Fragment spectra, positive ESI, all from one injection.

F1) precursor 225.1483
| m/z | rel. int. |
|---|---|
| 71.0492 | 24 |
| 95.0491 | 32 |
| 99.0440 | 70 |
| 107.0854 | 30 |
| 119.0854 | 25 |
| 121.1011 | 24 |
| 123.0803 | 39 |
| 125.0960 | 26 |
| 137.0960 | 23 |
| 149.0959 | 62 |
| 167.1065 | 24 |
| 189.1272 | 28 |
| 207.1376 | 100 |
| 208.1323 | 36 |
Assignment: The ion is C13H21O3+. RT = 3.0 min.
Peaks:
- m/z 71.0492 C4H7O+
- m/z 95.0491 C6H7O+
- m/z 99.0440 C5H7O2+
- m/z 107.0854 C8H11+
- m/z 119.0854 C9H11+
- m/z 121.1011 C9H13+
- m/z 123.0803 C8H11O+
- m/z 125.0960 C8H13O+
- m/z 137.0960 C9H13O+ loss of C4H8O2
- m/z 149.0959 C10H13O+ loss of C3H8O2
- m/z 167.1065 C10H15O2+ loss of C3H6O
- m/z 189.1272 C13H17O+ loss of 2 H2O
- m/z 207.1376 C13H19O2+ loss of H2O

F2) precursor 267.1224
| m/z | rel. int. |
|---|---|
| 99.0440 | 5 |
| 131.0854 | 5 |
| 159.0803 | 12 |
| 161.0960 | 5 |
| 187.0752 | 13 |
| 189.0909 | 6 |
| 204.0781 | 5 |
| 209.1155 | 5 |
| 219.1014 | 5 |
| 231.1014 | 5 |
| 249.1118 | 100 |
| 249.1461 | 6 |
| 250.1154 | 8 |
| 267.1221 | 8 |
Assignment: Ion C14H19O5+, likely [M+H]+ of C14H18O5; structure open. RT = 3.0 min.
Peaks:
- m/z 99.0440 C5H7O2+
- m/z 131.0854 C10H11+
- m/z 159.0803 C11H11O+
- m/z 161.0960 C11H13O+
- m/z 187.0752 C12H11O2+ loss of C2H8O3
- m/z 189.0909 C12H13O2+ loss of C2H6O3
- m/z 219.1014 C13H15O3+ loss of CH4O2
- m/z 231.1014 C14H15O3+ loss of 2 H2O
- m/z 249.1118 C14H17O4+ loss of H2O
- m/z 267.1221 precursor

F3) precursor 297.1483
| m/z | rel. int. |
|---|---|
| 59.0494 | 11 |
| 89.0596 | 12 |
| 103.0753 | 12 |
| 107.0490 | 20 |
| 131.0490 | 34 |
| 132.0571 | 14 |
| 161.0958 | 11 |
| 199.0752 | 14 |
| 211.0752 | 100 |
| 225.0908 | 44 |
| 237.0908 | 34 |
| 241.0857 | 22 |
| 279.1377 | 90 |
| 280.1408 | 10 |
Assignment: The ion is C19H21O3+. RT = 3.0 min.
Peaks:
- m/z 59.0494 C3H7O+
- m/z 103.0753 C5H11O2+
- m/z 107.0490 C7H7O+
- m/z 131.0490 C9H7O+
- m/z 132.0571 C9H8O+•
- m/z 161.0958 C11H13O+
- m/z 199.0752 C13H11O2+ loss of C6H10O
- m/z 211.0752 C14H11O2+ loss of C5H10O
- m/z 225.0908 C15H13O2+ loss of C4H8O
- m/z 237.0908 C16H13O2+ loss of C3H8O
- m/z 241.0857 C15H13O3+ loss of C4H8
- m/z 279.1377 C19H19O2+ loss of H2O

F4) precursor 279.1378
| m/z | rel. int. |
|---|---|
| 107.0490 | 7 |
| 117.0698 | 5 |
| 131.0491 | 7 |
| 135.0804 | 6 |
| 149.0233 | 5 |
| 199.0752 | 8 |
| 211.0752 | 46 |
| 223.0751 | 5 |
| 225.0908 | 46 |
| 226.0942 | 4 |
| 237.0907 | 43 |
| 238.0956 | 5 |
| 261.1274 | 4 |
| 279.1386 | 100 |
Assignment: Ion C19H19O2+, likely [M+H]+ of C19H18O2; structure open. RT = 3.0 min.
Peaks:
- m/z 107.0490 C7H7O+
- m/z 117.0698 C9H9+
- m/z 131.0491 C9H7O+
- m/z 135.0804 C9H11O+
- m/z 199.0752 C13H11O2+ loss of C6H8
- m/z 211.0752 C14H11O2+ loss of C5H8
- m/z 223.0751 C15H11O2+ loss of C4H8
- m/z 225.0908 C15H13O2+ loss of C4H6
- m/z 237.0907 C16H13O2+ loss of C3H6
- m/z 261.1274 C19H17O+ loss of H2O
- m/z 279.1386 precursor
Candidates, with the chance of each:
- Oc1ccc2cc1Oc1ccc(cc1)CCC=CC=CC2 as [M+H]+: 30%
- Oc1ccc2cc1Oc1ccc(cc1)CCC=CC(O)CC2 as [M+H-H2O]+: 5%
- not listed: 65%

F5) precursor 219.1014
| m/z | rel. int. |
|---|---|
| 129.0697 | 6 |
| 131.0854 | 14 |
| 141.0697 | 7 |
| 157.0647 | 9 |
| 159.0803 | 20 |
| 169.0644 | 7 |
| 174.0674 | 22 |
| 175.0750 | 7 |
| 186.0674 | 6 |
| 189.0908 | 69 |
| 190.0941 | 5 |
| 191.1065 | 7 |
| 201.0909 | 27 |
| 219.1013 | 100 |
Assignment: The ion is C13H15O3+. RT = 3.0 min.
Peaks:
- m/z 129.0697 C10H9+ loss of C3H6O3
- m/z 131.0854 C10H11+ loss of C3H4O3
- m/z 141.0697 C11H9+ loss of C2H6O3
- m/z 157.0647 C11H9O+ loss of C2H6O2
- m/z 159.0803 C11H11O+ loss of C2H4O2
- m/z 169.0644 C12H9O+ loss of CH6O2
- m/z 174.0674 C11H10O2+•
- m/z 175.0750 C11H11O2+ loss of C2H4O
- m/z 189.0908 C12H13O2+ loss of CH2O
- m/z 191.1065 C12H15O2+ loss of CO
- m/z 201.0909 C13H13O2+ loss of H2O
- m/z 219.1013 precursor

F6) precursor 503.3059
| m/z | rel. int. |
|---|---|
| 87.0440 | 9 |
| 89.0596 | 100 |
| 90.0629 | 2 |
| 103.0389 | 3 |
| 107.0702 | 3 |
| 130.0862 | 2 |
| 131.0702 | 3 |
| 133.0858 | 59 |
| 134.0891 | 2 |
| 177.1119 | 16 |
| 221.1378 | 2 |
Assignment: Neutral formula C22H46O12 ([M+H]+); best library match undecaethylene glycol, SMILES OCCOCCOCCOCCOCCOCCOCCOCCOCCOCCOCCO. Belongs to Organooxygen compounds. RT = 3.1 min.
Peaks:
- m/z 87.0440 C4H7O2+
- m/z 89.0596 C4H9O2+
- m/z 107.0702 C4H11O3+
- m/z 131.0702 C6H11O3+
- m/z 133.0858 C6H13O3+
- m/z 177.1119 C8H17O4+
- m/z 221.1378 C10H21O5+

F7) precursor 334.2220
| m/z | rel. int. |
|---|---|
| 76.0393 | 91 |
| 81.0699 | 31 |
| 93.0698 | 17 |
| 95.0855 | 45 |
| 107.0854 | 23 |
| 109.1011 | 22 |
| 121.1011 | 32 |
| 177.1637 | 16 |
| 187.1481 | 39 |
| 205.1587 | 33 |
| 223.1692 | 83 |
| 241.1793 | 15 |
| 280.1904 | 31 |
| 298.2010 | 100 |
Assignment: Ion C16H32NO6+, likely [M+H]+ of C16H31NO6; structure open. Likely class: Carboxylic acids and derivatives. RT = 3.1 min.
Peaks:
- m/z 76.0393 C2H6NO2+
- m/z 81.0699 C6H9+
- m/z 93.0698 C7H9+
- m/z 95.0855 C7H11+
- m/z 107.0854 C8H11+
- m/z 109.1011 C8H13+
- m/z 121.1011 C9H13+
- m/z 177.1637 C13H21+
- m/z 187.1481 C14H19+
- m/z 205.1587 C14H21O+
- m/z 223.1692 C14H23O2+
- m/z 241.1793 C14H25O3+ loss of C2H7NO3
- m/z 280.1904 C16H26NO3+ loss of 3 H2O
- m/z 298.2010 C16H28NO4+ loss of 2 H2O
Candidates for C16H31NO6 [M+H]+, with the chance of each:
- O=C(O)CNC(=O)CCCCCCCC(O)C(O)CCCCO (in silico): 13%
- not listed: 87%

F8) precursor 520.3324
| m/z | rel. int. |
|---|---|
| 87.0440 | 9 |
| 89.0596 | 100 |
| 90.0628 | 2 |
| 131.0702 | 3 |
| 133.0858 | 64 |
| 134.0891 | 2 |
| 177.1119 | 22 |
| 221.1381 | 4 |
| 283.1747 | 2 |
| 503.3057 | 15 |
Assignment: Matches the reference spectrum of undecaethylene glycol. Formula C22H46O12, ion [M+NH4]+, structure OCCOCCOCCOCCOCCOCCOCCOCCOCCOCCOCCO. Regioisomers cannot be ruled out by MS2. Compound class: Organooxygen compounds. RT = 3.1 min.
Peaks:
- m/z 87.0440 C4H7O2+
- m/z 89.0596 C4H9O2+
- m/z 131.0702 C6H11O3+
- m/z 133.0858 C6H13O3+
- m/z 177.1119 C8H17O4+
- m/z 221.1381 C10H21O5+
- m/z 503.3057 C22H47O12+ loss of NH3

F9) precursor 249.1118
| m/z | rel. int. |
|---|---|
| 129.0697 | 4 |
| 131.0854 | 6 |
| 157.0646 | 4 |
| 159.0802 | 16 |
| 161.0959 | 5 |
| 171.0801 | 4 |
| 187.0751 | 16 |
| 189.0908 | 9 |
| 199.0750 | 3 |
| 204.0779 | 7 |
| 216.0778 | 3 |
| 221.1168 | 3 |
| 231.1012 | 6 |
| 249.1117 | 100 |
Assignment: The ion is C14H17O4+. RT = 3.1 min.
Peaks:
- m/z 129.0697 C10H9+
- m/z 131.0854 C10H11+
- m/z 157.0646 C11H9O+ loss of C3H8O3
- m/z 159.0802 C11H11O+ loss of C3H6O3
- m/z 161.0959 C11H13O+ loss of C3H4O3
- m/z 171.0801 C12H11O+ loss of C2H6O3
- m/z 187.0751 C12H11O2+ loss of C2H6O2
- m/z 189.0908 C12H13O2+ loss of C2H4O2
- m/z 199.0750 C13H11O2+ loss of CH6O2
- m/z 204.0779 C12H12O3+•
- m/z 216.0778 C13H12O3+•
- m/z 221.1168 C13H17O3+ loss of CO
- m/z 231.1012 C14H15O3+ loss of H2O
- m/z 249.1117 precursor

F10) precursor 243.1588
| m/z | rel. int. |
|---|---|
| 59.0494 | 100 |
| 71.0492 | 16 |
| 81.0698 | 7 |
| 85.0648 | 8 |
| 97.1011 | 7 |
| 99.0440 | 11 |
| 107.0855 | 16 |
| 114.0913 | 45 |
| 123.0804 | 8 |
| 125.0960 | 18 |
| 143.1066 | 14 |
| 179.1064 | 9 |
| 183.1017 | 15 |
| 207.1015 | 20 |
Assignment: The ion is C13H23O4+. RT = 3.1 min.
Peaks:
- m/z 59.0494 C3H7O+
- m/z 71.0492 C4H7O+
- m/z 81.0698 C6H9+
- m/z 85.0648 C5H9O+
- m/z 97.1011 C7H13+
- m/z 99.0440 C5H7O2+
- m/z 107.0855 C8H11+
- m/z 123.0804 C8H11O+
- m/z 125.0960 C8H13O+
- m/z 143.1066 C8H15O2+
- m/z 179.1064 C11H15O2+ loss of C2H8O2
- m/z 183.1017 C10H15O3+ loss of C3H8O

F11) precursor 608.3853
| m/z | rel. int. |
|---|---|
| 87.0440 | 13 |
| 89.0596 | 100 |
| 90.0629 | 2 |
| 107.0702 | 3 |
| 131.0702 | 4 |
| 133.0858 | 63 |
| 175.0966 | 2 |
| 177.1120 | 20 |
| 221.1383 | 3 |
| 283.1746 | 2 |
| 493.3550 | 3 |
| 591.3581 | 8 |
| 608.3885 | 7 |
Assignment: Level 3: C26H54O14 | [M+NH4]+ | HO-PEG13-OH or isomer | C(COCCO)OCCOCCOCCOCCOCCOCCOCCOCCOCCOCCOCCO. RT = 3.2 min.
Peaks:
- m/z 87.0440 C4H7O2+
- m/z 89.0596 C4H9O2+
- m/z 133.0858 C6H13O3+
- m/z 177.1120 C8H17O4+
- m/z 221.1383 C10H21O5+
- m/z 608.3885 precursor

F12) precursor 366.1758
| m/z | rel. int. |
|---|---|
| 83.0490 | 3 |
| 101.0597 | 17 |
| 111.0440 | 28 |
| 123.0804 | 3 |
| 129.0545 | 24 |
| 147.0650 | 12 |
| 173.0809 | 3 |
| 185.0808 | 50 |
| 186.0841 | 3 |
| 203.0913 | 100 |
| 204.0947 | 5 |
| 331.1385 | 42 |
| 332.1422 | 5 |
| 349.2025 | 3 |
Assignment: Ion C15H28NO9+, likely [M+NH4]+ of C15H24O9; structure open. RT = 3.2 min.
Peaks:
- m/z 101.0597 C5H9O2+
- m/z 111.0440 C6H7O2+
- m/z 129.0545 C6H9O3+
- m/z 147.0650 C6H11O4+
- m/z 185.0808 C9H13O4+
- m/z 203.0913 C9H15O5+
- m/z 331.1385 C15H23O8+ loss of H2O + NH3
Candidates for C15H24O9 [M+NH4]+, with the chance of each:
- O=C(O)CCCCC(=O)OCC(CO)OC(=O)CCCCC(=O)O: 30%
- O=C(O)CCCCC(=O)OCC(O)COC(=O)CCCCC(=O)O (in silico): 10%
- not listed: 60%

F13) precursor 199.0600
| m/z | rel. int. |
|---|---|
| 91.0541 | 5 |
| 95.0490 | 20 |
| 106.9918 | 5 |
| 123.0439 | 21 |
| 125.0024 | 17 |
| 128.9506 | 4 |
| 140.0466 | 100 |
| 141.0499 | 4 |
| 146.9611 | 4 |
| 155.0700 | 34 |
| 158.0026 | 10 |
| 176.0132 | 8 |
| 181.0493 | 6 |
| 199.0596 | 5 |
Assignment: C9H10O5, [M+H]+: Syringic acid or an isomer (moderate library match). COc1cc(C(=O)O)cc(OC)c1O. Compound class: Benzenoids / Benzene and substituted derivatives. RT = 3.2 min.
Peaks:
- m/z 95.0490 C6H7O+
- m/z 123.0439 C7H7O2+ loss of C2H4O3
- m/z 140.0466 C7H8O3+•
- m/z 155.0700 C8H11O3+ loss of CO2
- m/z 181.0493 C9H9O4+ loss of H2O
- m/z 199.0596 precursor

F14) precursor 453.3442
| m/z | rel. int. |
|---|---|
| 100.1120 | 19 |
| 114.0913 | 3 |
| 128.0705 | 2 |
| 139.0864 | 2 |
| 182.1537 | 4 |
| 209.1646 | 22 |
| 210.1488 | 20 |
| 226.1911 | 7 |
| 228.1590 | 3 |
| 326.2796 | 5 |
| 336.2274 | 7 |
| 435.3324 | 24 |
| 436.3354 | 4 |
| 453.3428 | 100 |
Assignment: The ion is C24H45N4O4+. Likely class: Lactams. RT = 3.2 min.
Peaks:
- m/z 100.1120 C6H14N+
- m/z 114.0913 C6H12NO+
- m/z 128.0705 C6H10NO2+
- m/z 139.0864 C7H11N2O+
- m/z 182.1537 C11H20NO+
- m/z 209.1646 C12H21N2O+
- m/z 210.1488 C12H20NO2+
- m/z 226.1911 C12H24N3O+
- m/z 228.1590 C12H22NO3+
- m/z 326.2796 C18H36N3O2+
- m/z 336.2274 C18H30N3O3+
- m/z 435.3324 C24H43N4O3+ loss of H2O
- m/z 453.3428 precursor

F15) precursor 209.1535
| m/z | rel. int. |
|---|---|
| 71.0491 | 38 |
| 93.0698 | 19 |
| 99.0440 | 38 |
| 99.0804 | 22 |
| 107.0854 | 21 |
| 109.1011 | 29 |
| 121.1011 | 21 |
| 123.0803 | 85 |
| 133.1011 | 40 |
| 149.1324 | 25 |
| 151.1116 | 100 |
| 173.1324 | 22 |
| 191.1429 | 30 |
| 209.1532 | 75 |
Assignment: The ion is C13H21O2+. RT = 3.2 min.
Peaks:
- m/z 71.0491 C4H7O+
- m/z 93.0698 C7H9+
- m/z 99.0440 C5H7O2+
- m/z 99.0804 C6H11O+
- m/z 107.0854 C8H11+
- m/z 109.1011 C8H13+
- m/z 121.1011 C9H13+ loss of C4H8O2
- m/z 123.0803 C8H11O+ loss of C5H10O
- m/z 133.1011 C10H13+ loss of C3H8O2
- m/z 149.1324 C11H17+ loss of C2H4O2
- m/z 151.1116 C10H15O+ loss of C3H6O
- m/z 173.1324 C13H17+ loss of 2 H2O
- m/z 191.1429 C13H19O+ loss of H2O
- m/z 209.1532 precursor

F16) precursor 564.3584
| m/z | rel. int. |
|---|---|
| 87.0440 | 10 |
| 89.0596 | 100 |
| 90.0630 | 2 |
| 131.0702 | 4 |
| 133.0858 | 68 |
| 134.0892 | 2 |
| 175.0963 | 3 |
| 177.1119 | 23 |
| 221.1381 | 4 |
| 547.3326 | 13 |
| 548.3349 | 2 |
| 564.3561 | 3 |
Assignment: Neutral formula C24H50O13 ([M+NH4]+); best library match dodecaethylene glycol, SMILES OCCOCCOCCOCCOCCOCCOCCOCCOCCOCCOCCOCCO. Stereochemistry is not determined. Belongs to Organic oxygen compounds / Organooxygen compounds. RT = 3.2 min.
Peaks:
- m/z 87.0440 C4H7O2+
- m/z 89.0596 C4H9O2+
- m/z 131.0702 C6H11O3+
- m/z 133.0858 C6H13O3+
- m/z 175.0963 C8H15O4+
- m/z 177.1119 C8H17O4+
- m/z 221.1381 C10H21O5+
- m/z 547.3326 C24H51O13+ loss of NH3
- m/z 564.3561 precursor

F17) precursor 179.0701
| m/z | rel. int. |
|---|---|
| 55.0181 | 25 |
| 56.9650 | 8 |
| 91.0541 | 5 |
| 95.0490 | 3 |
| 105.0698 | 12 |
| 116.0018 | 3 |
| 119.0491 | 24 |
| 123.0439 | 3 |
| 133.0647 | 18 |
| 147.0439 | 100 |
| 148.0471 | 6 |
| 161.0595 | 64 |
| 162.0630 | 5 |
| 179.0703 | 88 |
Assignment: [M+H]+ of Coniferyl aldehyde (C10H10O3); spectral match. COc1cc(C=CC=O)ccc1O. Class: Phenols. RT = 3.3 min.
Peaks:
- m/z 55.0181 C3H3O+
- m/z 91.0541 C7H7+ benzyl/tropylium
- m/z 95.0490 C6H7O+ loss of C4H4O2
- m/z 105.0698 C8H9+ loss of C2H2O3
- m/z 119.0491 C8H7O+ loss of C2H4O2
- m/z 123.0439 C7H7O2+ loss of C3H4O
- m/z 133.0647 C9H9O+ loss of CH2O2
- m/z 147.0439 C9H7O2+ coumaroyl acylium
- m/z 161.0595 C10H9O2+ loss of H2O
- m/z 179.0703 precursor

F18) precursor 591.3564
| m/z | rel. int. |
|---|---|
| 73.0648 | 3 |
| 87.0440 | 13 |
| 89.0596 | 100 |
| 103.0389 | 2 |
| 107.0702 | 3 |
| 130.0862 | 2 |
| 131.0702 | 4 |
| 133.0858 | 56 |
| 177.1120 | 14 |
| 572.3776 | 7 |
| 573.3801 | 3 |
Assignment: Neutral formula C26H54O14 ([M+H]+); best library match HO-PEG13-OH, SMILES OCCOCCOCCOCCOCCOCCOCCOCCOCCOCCOCCOCCOCCO. Stereochemistry is not determined. RT = 3.3 min.
Peaks:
- m/z 87.0440 C4H7O2+
- m/z 89.0596 C4H9O2+
- m/z 131.0702 C6H11O3+
- m/z 133.0858 C6H13O3+
- m/z 177.1120 C8H17O4+

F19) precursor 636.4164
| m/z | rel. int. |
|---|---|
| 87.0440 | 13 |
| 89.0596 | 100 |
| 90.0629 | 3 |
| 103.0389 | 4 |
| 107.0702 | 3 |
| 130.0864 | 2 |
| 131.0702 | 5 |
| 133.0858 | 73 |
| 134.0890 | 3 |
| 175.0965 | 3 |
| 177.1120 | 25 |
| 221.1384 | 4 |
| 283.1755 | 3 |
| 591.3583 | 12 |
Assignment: Ion C28H62NO14+, likely [M+NH4]+ of C28H58O14; structure open. Likely class: Organooxygen compounds. RT = 3.3 min.
Peaks:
- m/z 87.0440 C4H7O2+
- m/z 89.0596 C4H9O2+
- m/z 131.0702 C6H11O3+
- m/z 133.0858 C6H13O3+
- m/z 177.1120 C8H17O4+
- m/z 221.1384 C10H21O5+
- m/z 591.3583 C26H55O14+ loss of C2H7N
Candidates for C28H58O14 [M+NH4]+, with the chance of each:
- CCOCCOCCOCCOCCOCCOCCOCCOCCOCCOCCOCCOCCOCCO: 19%
- OCCOCCOCCOCCOCCOCCOCCCCOCCOCCOCCOCCOCCOCCO (in silico): 13%
- not listed: 68%

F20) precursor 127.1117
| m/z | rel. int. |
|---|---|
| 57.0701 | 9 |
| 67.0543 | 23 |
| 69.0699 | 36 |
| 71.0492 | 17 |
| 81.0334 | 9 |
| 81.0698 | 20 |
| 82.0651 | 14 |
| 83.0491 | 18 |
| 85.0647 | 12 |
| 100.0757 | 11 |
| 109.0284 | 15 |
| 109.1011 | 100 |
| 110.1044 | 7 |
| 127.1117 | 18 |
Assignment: The ion is C8H15O+. RT = 3.3 min.
Peaks:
- m/z 57.0701 C4H9+ loss of C4H6O
- m/z 67.0543 C5H7+ loss of C3H8O
- m/z 69.0699 C5H9+ loss of C3H6O
- m/z 71.0492 C4H7O+ loss of C4H8
- m/z 81.0698 C6H9+ loss of C2H6O
- m/z 83.0491 C5H7O+ loss of C3H8
- m/z 85.0647 C5H9O+ loss of C3H6
- m/z 109.1011 C8H13+ loss of H2O
- m/z 127.1117 precursor
Candidates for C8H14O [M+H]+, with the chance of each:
- sulcatone, CC(=O)CCC=C(C)C: 32%
- 5-Octen-2-one, CCC=CCCC(C)=O: 5%
- 5-Methyl-5-hepten-2-one, CC=C(C)CCC(C)=O: 5%
- not listed: 58%

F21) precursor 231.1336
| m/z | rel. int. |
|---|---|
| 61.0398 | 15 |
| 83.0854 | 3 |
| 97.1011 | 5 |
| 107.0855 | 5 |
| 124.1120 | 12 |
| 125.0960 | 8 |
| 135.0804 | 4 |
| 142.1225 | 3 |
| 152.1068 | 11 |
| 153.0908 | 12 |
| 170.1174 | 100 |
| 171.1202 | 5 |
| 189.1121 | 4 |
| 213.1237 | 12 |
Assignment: The ion is C10H19N2O4+. Likely class: Fatty Acyls. RT = 3.3 min.
Peaks:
- m/z 97.1011 C7H13+
- m/z 107.0855 C8H11+
- m/z 124.1120 C8H14N+
- m/z 125.0960 C8H13O+
- m/z 152.1068 C9H14NO+ loss of CH5NO3
- m/z 153.0908 C9H13O2+ loss of CH6N2O2
- m/z 170.1174 C9H16NO2+ loss of CH3NO2
- m/z 189.1121 C9H17O4+ loss of CH2N2
- m/z 213.1237 C10H17N2O3+ loss of H2O

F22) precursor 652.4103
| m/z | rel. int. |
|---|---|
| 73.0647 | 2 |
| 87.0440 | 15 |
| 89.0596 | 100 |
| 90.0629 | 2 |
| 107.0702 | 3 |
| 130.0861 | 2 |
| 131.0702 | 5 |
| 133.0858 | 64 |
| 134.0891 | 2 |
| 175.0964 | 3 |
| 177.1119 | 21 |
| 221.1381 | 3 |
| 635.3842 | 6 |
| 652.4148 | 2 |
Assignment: Formula C28H58O15, ion [M+NH4]+. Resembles HO-PEG14-OH (OCCOCCOCCOCCOCCOCCOCCOCCOCCOCCOCCOCCOCCOCCO) but not peak for peak; possibly an isomer. RT = 3.3 min.
Peaks:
- m/z 73.0647 C4H9O+
- m/z 87.0440 C4H7O2+
- m/z 89.0596 C4H9O2+
- m/z 131.0702 C6H11O3+
- m/z 133.0858 C6H13O3+
- m/z 175.0964 C8H15O4+
- m/z 177.1119 C8H17O4+
- m/z 221.1381 C10H21O5+
- m/z 652.4148 precursor

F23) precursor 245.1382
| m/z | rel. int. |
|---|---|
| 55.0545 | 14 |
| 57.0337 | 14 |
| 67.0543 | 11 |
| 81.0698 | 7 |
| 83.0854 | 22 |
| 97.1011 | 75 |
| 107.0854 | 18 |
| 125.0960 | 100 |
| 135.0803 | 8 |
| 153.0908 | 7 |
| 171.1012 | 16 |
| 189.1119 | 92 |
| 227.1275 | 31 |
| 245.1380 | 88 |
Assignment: The ion is C12H21O5+. RT = 3.3 min.
Peaks:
- m/z 55.0545 C4H7+
- m/z 57.0337 C3H5O+
- m/z 67.0543 C5H7+
- m/z 81.0698 C6H9+
- m/z 83.0854 C6H11+
- m/z 97.1011 C7H13+
- m/z 107.0854 C8H11+
- m/z 125.0960 C8H13O+
- m/z 135.0803 C9H11O+
- m/z 153.0908 C9H13O2+ loss of C3H8O3
- m/z 171.1012 C9H15O3+ loss of C3H6O2
- m/z 189.1119 C9H17O4+ loss of C3H4O
- m/z 227.1275 C12H19O4+ loss of H2O
- m/z 245.1380 precursor

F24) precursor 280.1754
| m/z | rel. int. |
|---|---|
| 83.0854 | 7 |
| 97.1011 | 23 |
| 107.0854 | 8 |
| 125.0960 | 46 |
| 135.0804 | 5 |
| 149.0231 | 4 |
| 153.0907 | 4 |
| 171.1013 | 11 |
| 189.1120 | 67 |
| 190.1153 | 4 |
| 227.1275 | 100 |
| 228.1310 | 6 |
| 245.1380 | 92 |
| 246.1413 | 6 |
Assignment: Ion C12H26NO6+, likely [M+NH4]+ of C12H22O6; structure open. RT = 3.3 min.
Peaks:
- m/z 83.0854 C6H11+
- m/z 97.1011 C7H13+
- m/z 107.0854 C8H11+
- m/z 125.0960 C8H13O+
- m/z 135.0804 C9H11O+
- m/z 153.0907 C9H13O2+
- m/z 171.1013 C9H15O3+
- m/z 189.1120 C9H17O4+ loss of C3H9NO2
- m/z 227.1275 C12H19O4+ loss of 2 H2O + NH3
- m/z 245.1380 C12H21O5+ loss of H2O + NH3

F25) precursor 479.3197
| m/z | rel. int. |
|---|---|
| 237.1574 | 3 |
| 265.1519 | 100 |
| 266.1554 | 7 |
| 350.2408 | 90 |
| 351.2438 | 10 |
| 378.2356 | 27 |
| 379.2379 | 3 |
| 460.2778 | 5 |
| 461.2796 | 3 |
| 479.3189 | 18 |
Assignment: Not annotated. RT = 3.3 min

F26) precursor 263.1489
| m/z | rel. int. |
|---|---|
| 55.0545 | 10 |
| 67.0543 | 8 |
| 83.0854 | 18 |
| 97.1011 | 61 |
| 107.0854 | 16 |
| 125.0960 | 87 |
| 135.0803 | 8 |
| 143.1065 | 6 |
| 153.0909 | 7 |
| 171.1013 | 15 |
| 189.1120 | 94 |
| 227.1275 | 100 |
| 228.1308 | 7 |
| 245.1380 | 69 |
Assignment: [M+H]+ of C12H22O6. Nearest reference: MG 9:1;O2; the fit is partial. Belongs to monoacylglycerol. RT = 3.3 min.
Peaks:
- m/z 55.0545 C4H7+
- m/z 67.0543 C5H7+
- m/z 83.0854 C6H11+
- m/z 97.1011 C7H13+
- m/z 107.0854 C8H11+
- m/z 125.0960 C8H13O+
- m/z 135.0803 C9H11O+
- m/z 143.1065 C8H15O2+
- m/z 153.0909 C9H13O2+
- m/z 171.1013 C9H15O3+ loss of C3H8O3
- m/z 189.1120 C9H17O4+ loss of C3H6O2
- m/z 227.1275 C12H19O4+ loss of 2 H2O
- m/z 245.1380 C12H21O5+ loss of H2O

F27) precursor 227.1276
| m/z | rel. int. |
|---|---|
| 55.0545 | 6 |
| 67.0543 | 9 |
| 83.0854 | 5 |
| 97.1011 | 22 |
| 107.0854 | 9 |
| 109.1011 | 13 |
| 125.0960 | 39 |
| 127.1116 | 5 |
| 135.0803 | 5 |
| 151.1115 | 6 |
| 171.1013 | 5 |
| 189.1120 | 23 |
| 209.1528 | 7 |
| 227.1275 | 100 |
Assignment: The ion is C12H19O4+. May be an in-source fragment. RT = 3.3 min.
Peaks:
- m/z 55.0545 C4H7+
- m/z 67.0543 C5H7+
- m/z 83.0854 C6H11+
- m/z 97.1011 C7H13+
- m/z 107.0854 C8H11+
- m/z 109.1011 C8H13+
- m/z 125.0960 C8H13O+
- m/z 127.1116 C8H15O+
- m/z 135.0803 C9H11O+ loss of C3H8O3
- m/z 151.1115 C10H15O+ loss of C2H4O3
- m/z 171.1013 C9H15O3+ loss of C3H4O
- m/z 189.1120 C9H17O4+ loss of C3H2
- m/z 227.1275 precursor

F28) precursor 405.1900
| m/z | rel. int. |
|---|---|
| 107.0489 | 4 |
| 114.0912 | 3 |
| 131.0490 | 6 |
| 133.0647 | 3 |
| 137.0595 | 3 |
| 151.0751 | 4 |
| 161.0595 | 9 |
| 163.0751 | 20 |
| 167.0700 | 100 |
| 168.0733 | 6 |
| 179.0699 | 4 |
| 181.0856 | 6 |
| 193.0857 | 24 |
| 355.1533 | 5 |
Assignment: The ion is C22H29O7+. RT = 3.4 min.
Peaks:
- m/z 107.0489 C7H7O+
- m/z 131.0490 C9H7O+
- m/z 161.0595 C10H9O2+
- m/z 163.0751 C10H11O2+
- m/z 167.0700 C9H11O3+
- m/z 181.0856 C10H13O3+
- m/z 193.0857 C11H13O3+
- m/z 355.1533 C21H23O5+ loss of CH6O2

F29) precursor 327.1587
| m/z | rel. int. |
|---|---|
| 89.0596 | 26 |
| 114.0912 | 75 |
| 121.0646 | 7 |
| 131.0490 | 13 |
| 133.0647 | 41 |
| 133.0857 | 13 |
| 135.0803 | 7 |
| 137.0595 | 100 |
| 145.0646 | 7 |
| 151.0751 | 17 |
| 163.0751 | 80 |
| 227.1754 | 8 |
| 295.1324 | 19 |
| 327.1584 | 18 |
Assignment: The ion is C20H23O4+. RT = 3.4 min.
Peaks:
- m/z 121.0646 C8H9O+
- m/z 131.0490 C9H7O+
- m/z 133.0647 C9H9O+
- m/z 135.0803 C9H11O+
- m/z 137.0595 C8H9O2+
- m/z 145.0646 C10H9O+
- m/z 151.0751 C9H11O2+
- m/z 163.0751 C10H11O2+
- m/z 295.1324 C19H19O3+ loss of CH4O
- m/z 327.1584 precursor
Candidates, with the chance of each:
- Secoisolariciresinol, COc1cc(CC(CO)C(CO)Cc2ccc(O)c(OC)c2)ccc1O as [M+H-2H2O]+: 30%
- COc1ccc2c(c1)CC(C1COc3ccc(OC)cc3C1)CO2 as [M+H]+: 3%
- not listed: 67%

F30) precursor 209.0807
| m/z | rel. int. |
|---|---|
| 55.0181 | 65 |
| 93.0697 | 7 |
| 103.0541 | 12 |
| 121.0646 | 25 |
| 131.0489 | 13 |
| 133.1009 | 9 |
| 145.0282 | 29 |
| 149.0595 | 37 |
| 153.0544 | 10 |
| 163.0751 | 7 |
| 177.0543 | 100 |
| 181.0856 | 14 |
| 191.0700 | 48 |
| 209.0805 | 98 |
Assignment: Formula C11H12O4, ion [M+H]+. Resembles Sinapaldehyde (COc1cc(C=CC=O)cc(OC)c1O) but not peak for peak; possibly an isomer. Compound class: Benzenoids / Phenols. RT = 3.4 min.
Peaks:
- m/z 55.0181 C3H3O+
- m/z 93.0697 C7H9+
- m/z 103.0541 C8H7+
- m/z 121.0646 C8H9O+ loss of C3H4O3
- m/z 131.0489 C9H7O+ loss of C2H6O3
- m/z 145.0282 C9H5O2+ loss of C2H8O2
- m/z 149.0595 C9H9O2+ loss of C2H4O2
- m/z 153.0544 C8H9O3+ loss of C3H4O
- m/z 177.0543 C10H9O3+ loss of CH4O
- m/z 191.0700 C11H11O3+ loss of H2O
- m/z 209.0805 precursor

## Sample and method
Source given for the study: built environment
Mass spectrometer: Q Exactive
Extract: 50% ethanol
Material: cloth surface swab
Setting: office building
Surface location: couch_Rarmrest
Method: C18 positive ESI Q Exactive Plus
Study: Environmental metabolome of science and office buildings
Tags: built environment
MassIVE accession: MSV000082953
